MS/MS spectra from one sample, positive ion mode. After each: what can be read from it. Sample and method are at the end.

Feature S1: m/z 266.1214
70.0642=6.1[C4H8N+] 85.0271=7.9[C4H5O2+] 86.0586=9.1[C4H8NO+] 87.0430=22.4[C4H7O2+] 96.0424=5.3[C5H6NO+] 97.0256=21.7[C5H5O2+] 98.0581=35.4[C5H8NO+] 98.9739=11.8 100.0745=6.6[C5H10NO+] 104.1048=21.7[C5H14NO+] 109.0266=7.1[C6H5O2+] 116.0690=17.0[C5H10NO2+] 126.0511=5.4 127.0344=9.0 128.0689=34.8[C6H10NO2+] 128.9831=5.6 138.0525=5.1[C7H8NO2+] 140.0684=8.8[C7H10NO2+] 144.0614=9.6 152.0680=5.5[C8H10NO2+] 164.0673=12.9[C9H10NO2+] 166.0841=6.2[C9H12NO2+] 182.0784=28.1[C9H12NO3+] 194.0784=20.8[C10H12NO3+] 212.0899=15.3[C10H14NO4+] 230.0993=51.3[C10H16NO5+] 248.1100=100.0[C10H18NO6+] 249.1127=8.0
-> Likely formula C10H19NO7 ([M+H]+, ion C10H20NO7+). Estimated probability 0.95. It comes off at 17 s.
Chance of each structure for C10H19NO7 [M+H]+: 1-[(3-carboxypropyl)amino]-1-deoxy-fructofuranose, O=C(O)CCCNCC1(O)OC(CO)C(O)C1O (0.30); O=C(O)CCCNCC1(O)OCC(O)C(O)C1O (0.09); O=C(O)CCCNC1C(O)OC(CO)C(O)C1O (0.06); O=C(O)CCCNCC(=O)C(O)C(O)C(O)CO (0.04); O=C(O)CCCNCC1OC(O)(CO)C(O)C1O (0.03); something else (0.48)

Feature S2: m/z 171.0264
79.0162=14.3[C5H3O+] 81.0322=43.7[C5H5O+] 97.0264=25.2[C5H5O2+] 107.0115=100.0 108.0144=18.7 109.0261=48.4[C6H5O2+] 125.0222=34.4[C6H5O3+] 126.0286=5.0 127.0354=9.4 135.0067=8.2 143.0289=5.3 153.0161=63.9[C7H5O4+] 154.0187=4.7
-> Composition C7H7O5+; not identified further. Estimated probability 0.92. It comes off at 26 s.

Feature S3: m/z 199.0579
79.0533=15.6[C6H7+] 89.0364=8.5[C7H5+] 91.0506=11.7 93.0323=27.5[C6H5O+] 105.0402=9.2 107.0464=100.0[C7H7O+] 109.0640=6.6[C7H9O+] 111.0427=23.4[C6H7O2+] 117.0319=14.5[C8H5O+] 123.0393=17.8 133.0235=5.5 135.0412=73.2[C8H7O2+] 136.0436=10.0 137.0586=8.1[C8H9O2+] 139.0362=22.4[C7H7O3+] 153.0532=10.9[C8H9O3+]
-> Likely formula C9H10O5 ([M+H]+, ion C9H11O5+). Estimated probability 0.92. It comes off at 36 s.
Chance of each structure for C9H10O5 [M+H]+: Salvianic acid A, O=C(O)C(O)Cc1ccc(O)c(O)c1 (0.45); something else (0.55)

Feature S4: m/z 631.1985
127.0385=5.3[C6H7O3+] 134.0414=8.5 146.0577=38.8[C9H8NO+] 153.0155=26.3[C7H5O4+] 174.0522=42.7[C10H8NO2+] 175.0554=5.6 188.0677=41.3[C11H10NO2+] 189.0712=5.7 192.0616=8.8[C10H10NO3+] 212.0694=5.2[C13H10NO2+] 216.0638=41.5[C12H10NO3+] 217.0671=5.9 261.0841=22.5[C13H13N2O4+] 277.0320=5.2[C13H9O7+] 289.0795=29.0 290.0848=6.3 303.0142=7.6 303.0977=11.7 307.0903=100.0[C14H15N2O6+] 308.0928=17.7 309.0921=4.8 315.1017=7.9 331.0912=13.0 349.1016=51.3 350.1064=8.5 385.1010=7.6[C12H21N2O12+] 451.1349=5.1 469.1428=6.5
-> Likely formula C26H34N2O16 ([M+H]+, ion C26H35N2O16+). Estimated probability 0.97. It comes off at 37 s.
Chance of each structure for C26H34N2O16 [M+H]+: O=C(O)CC(NC(=O)CC1C(=O)N(C2OC(CO)C(OC3OC(CO)C(O)C(O)C3O)C(O)C2O)c2ccccc21)C(=O)O (0.10); O=C(O)CC(NC(=O)Cc1cn(C2OC(CO)C(O)C(O)C2OC2OC(CO)C(O)C(O)C2O)c2cccc(O)c12)C(=O)O (in silico) (0.03); something else (0.87)

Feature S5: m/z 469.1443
127.0371=2.4 128.0475=3.2 134.0419=3.7 146.0580=100.0[C9H8NO+] 147.0621=8.8 153.0160=57.1[C7H5O4+] 154.0197=3.6 160.0715=2.1 174.0528=33.4[C10H8NO2+] 175.0532=6.6 188.0687=80.8[C11H10NO2+] 189.0722=6.0 192.0613=3.9 212.0696=5.6[C13H10NO2+] 216.0637=24.6[C12H10NO3+] 261.0836=8.5[C13H13N2O4+] 289.0808=10.5 290.0934=2.6 303.0127=2.1 303.1003=2.5 307.0899=17.8[C14H15N2O6+] 308.0958=2.6 315.1041=2.4 331.0913=2.4 349.0977=4.9[C16H17N2O7+]
-> Likely formula C20H24N2O11 ([M+H]+, ion C20H25N2O11+). Estimated probability 0.94. It comes off at 41 s.
Chance of each structure for C20H24N2O11 [M+H]+: O=C(O)CC(NC(=O)CC1C(=O)N(C2OC(CO)C(O)C(O)C2O)c2ccccc21)C(=O)O (0.18); something else (0.82)

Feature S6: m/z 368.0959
160.0357=23.2 161.0408=3.2 178.0474=42.1[C9H8NO3+] 179.0518=4.0 188.0318=15.5[C10H6NO3+] 190.0874=2.8 206.0420=100.0[C10H8NO4+] 207.0447=6.9 208.0945=3.6
-> Likely formula C16H17NO9 ([M+H]+, ion C16H18NO9+). Estimated probability 0.98. It comes off at 41 s.
Chance of each structure for C16H17NO9 [M+H]+: Xanthurenate-8-O-glucoside, O=C(O)c1cc(O)c2cccc(OC3OC(CO)C(O)C(O)C3O)c2n1 (0.16); something else (0.84)

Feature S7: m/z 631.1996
134.0429=8.1[C4H8NO4+] 146.0572=30.3[C9H8NO+] 153.0183=8.0 174.0533=35.3[C10H8NO2+] 175.0586=3.9 188.0680=23.6[C11H10NO2+] 189.0705=3.8 192.0627=7.8[C10H10NO3+] 196.0733=3.9 216.0632=29.6[C12H10NO3+] 217.0669=5.6 240.0593=3.8 261.0834=12.7[C13H13N2O4+] 262.0899=3.7 289.0788=22.6[C14H13N2O5+] 303.0983=5.6 307.0907=100.0[C14H15N2O6+] 308.0942=8.8 309.0922=6.5 331.0890=7.5[C16H15N2O6+] 349.1009=34.3[C16H17N2O7+] 350.1028=9.2 364.0634=4.2[C16H14NO9+] 373.1072=3.7 385.1029=5.1[C12H21N2O12+] 433.1218=3.6 451.1306=3.2 469.1436=4.7
-> Likely formula C26H34N2O16 ([M+H]+, ion C26H35N2O16+). Estimated probability 0.98. It comes off at 80 s.
Chance of each structure for C26H34N2O16 [M+H]+: O=C(O)CC(NC(=O)CC1C(=O)N(C2OC(CO)C(OC3OC(CO)C(O)C(O)C3O)C(O)C2O)c2ccccc21)C(=O)O (0.10); O=C(O)CC(NC(=O)Cc1cn(C2OC(CO)C(O)C(O)C2OC2OC(CO)C(O)C(O)C2O)c2cccc(O)c12)C(=O)O (in silico) (0.03); something else (0.87)

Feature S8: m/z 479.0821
153.0163=100.0[C7H5O4+] 154.0188=12.3 207.0963=6.4 223.0976=6.4 281.1339=4.7 309.0598=19.5[C14H13O8+] 459.1228=4.7
-> Composition C21H19O13+; not identified further. Estimated probability 1.00. It comes off at 100 s.
Chance of each structure for C21H18O13 [M+H]+: O=C(OC1CC2(O)CC(OC2=O)C1OC(=O)c1cc(O)c(O)c(O)c1)c1cc(O)c(O)c(O)c1 (0.10); 3,5-Di-O-galloylshikimic acid, O=C(O)C1=CC(OC(=O)c2cc(O)c(O)c(O)c2)C(O)C(OC(=O)c2cc(O)c(O)c(O)c2)C1 (0.10); O=C(O)C1=CC(O)C(OC(=O)c2cc(O)c(O)c(O)c2)C(OC(=O)c2cc(O)c(O)c(O)c2)C1 (0.09); something else (0.71)

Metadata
Source given for the study: food metagenome
Mass spectrometer: maXis
Material: Mediterranean Oregano Leaves
Method: dilution 1x
Study: GFOP - subsets - Qemistree
Tags: food, global foodomics
